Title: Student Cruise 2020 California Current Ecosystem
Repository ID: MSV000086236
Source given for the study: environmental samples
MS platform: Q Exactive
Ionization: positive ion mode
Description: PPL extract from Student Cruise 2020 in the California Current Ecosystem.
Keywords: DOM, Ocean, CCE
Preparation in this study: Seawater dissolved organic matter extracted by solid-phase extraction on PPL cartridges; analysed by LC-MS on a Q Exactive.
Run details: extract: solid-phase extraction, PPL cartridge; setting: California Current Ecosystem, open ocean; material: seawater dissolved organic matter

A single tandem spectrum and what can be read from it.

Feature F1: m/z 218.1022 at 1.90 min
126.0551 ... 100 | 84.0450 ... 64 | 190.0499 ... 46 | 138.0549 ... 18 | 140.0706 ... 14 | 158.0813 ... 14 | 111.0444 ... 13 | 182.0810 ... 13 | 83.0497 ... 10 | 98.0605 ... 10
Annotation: The ion is C9H16NO5+. (p = 1.00).
Peaks:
- m/z 83.0497 C5H7O+
- m/z 84.0450 C4H6NO+
- m/z 98.0605 C5H8NO+
- m/z 111.0444 C6H7O2+
- m/z 126.0551 C6H8NO2+
- m/z 138.0549 C7H8NO2+
- m/z 140.0706 C7H10NO2+
- m/z 158.0813 C7H12NO3+
- m/z 182.0810 C9H12NO3+
